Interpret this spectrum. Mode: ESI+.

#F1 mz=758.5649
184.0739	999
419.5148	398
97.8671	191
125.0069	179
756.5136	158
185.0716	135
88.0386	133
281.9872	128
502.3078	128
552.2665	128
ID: phosphatidylcholine; PC 34:2; C42H80NO8P; [M+H]+. tR 6.3 min.

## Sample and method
Study organism: Homo sapiens
Instrument: maXis
Preparation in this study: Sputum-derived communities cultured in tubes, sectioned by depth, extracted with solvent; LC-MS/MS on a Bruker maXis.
Material: sputum culture section
Title: 3D WinCF Tubes
Accession: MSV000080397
